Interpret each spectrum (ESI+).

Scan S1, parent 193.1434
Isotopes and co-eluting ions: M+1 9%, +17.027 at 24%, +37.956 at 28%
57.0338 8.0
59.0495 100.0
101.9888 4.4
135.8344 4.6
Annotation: Composition C9H21O4+; not identified further. RT = 21.1 min CE 35.
Candidates for C9H20O4 [M+H]+, with the chance of each: 0.30 2-[2-(2-hydroxypropoxy)propoxy]propan-1-ol, CC(O)COC(C)COC(C)CO; 0.03 CC(CO)OCCCOCCCO (in silico); 0.67 other
Assigned peaks: m/z 57.0338 C3H5O+; m/z 59.0495 C3H7O+

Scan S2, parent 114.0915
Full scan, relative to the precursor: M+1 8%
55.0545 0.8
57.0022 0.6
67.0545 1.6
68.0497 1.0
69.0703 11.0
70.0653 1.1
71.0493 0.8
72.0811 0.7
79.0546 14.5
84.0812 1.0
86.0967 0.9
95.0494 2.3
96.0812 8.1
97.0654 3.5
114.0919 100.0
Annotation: Composition C6H12NO+; not identified further. RT = 21.2 min CE 35.
Assigned peaks: m/z 55.0545 C4H7+ (C2H5NO lost); m/z 67.0545 C5H7+ (CH5NO lost); m/z 68.0497 C4H6N+ (C2H6O lost); m/z 69.0703 C5H9+ (CH3NO lost); m/z 70.0653 C4H8N+ (C2H4O lost); m/z 71.0493 C4H7O+ (C2H5N lost); m/z 72.0811 C4H10N+ (C2H2O lost); m/z 79.0546 C6H7+ (H2O + NH3 lost); m/z 84.0812 C5H10N+ (CH2O lost); m/z 86.0967 C5H12N+ (CO lost); m/z 96.0812 C6H10N+ (H2O lost); m/z 97.0654 C6H9O+ (NH3 lost); m/z 114.0919 C6H12NO+ precursor

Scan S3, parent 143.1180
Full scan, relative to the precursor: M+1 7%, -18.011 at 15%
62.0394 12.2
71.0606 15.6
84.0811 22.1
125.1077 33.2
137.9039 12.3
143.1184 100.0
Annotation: Ion C7H15N2O+, likely [M+H]+ of C7H14N2O; structure open. RT = 21.2 min CE 35.
Candidates for C7H14N2O [M+H]+, with the chance of each: 0.05 3-(3-hydroxybutan-2-ylamino)propanenitrile, CC(O)C(C)NCCC#N; 0.05 1-(2-methyl-4,5-dihydro-1H-imidazol-5-yl)propan-2-ol, CC1=NCC(CC(C)O)N1; 0.04 CCC(O)CN(C#N)CC (in silico); 0.86 other
Assigned peaks: m/z 71.0606 C3H7N2+ (C4H8O lost); m/z 84.0811 C5H10N+ (C2H5NO lost); m/z 125.1077 C7H13N2+ (H2O lost); m/z 143.1184 C7H15N2O+ precursor

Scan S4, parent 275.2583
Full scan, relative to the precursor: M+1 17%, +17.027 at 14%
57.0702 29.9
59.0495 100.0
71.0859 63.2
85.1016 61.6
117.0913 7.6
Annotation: Ion C16H35O3+, likely [M+H]+ of C16H34O3; structure open. RT = 21.2 min CE 35.
Candidates for C16H34O3 [M+H]+, with the chance of each: 0.11 1-(1-decoxypropan-2-yloxy)propan-2-ol, CCCCCCCCCCOCC(C)OCC(C)O; 0.08 CC(C)CCCC(C)CCOCC(C)OCC(C)O (in silico); 0.81 other
Assigned peaks: m/z 57.0702 C4H9+; m/z 59.0495 C3H7O+; m/z 71.0859 C5H11+; m/z 85.1016 C6H13+; m/z 117.0913 C6H13O2+

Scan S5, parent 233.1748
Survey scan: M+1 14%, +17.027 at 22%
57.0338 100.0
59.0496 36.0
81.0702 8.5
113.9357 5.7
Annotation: Composition C12H25O4+; not identified further. RT = 21.2 min CE 35.
Candidates, with the chance of each: 0.05 C=CCOCC(C)OCC(C)OCC(C)O as [M+H]+; 0.05 Tetrapropylene glycol, CC(O)COC(C)COC(C)COC(C)CO as [M+H-H2O]+; 0.90 other
Assigned peaks: m/z 57.0338 C3H5O+; m/z 59.0496 C3H7O+; m/z 81.0702 C6H9+

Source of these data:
Source: Vibrio cholerae
MS platform: Thermo Fusion Orbitrap
Study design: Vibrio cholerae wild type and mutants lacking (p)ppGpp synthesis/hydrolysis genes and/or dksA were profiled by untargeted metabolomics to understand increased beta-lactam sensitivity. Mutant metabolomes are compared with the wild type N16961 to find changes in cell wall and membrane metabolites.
Method: hilic pos
Material: bacterial cells
Genotype: wild type
Strain: N16961 background
Sample: sample source: Bacterial origin
Dataset: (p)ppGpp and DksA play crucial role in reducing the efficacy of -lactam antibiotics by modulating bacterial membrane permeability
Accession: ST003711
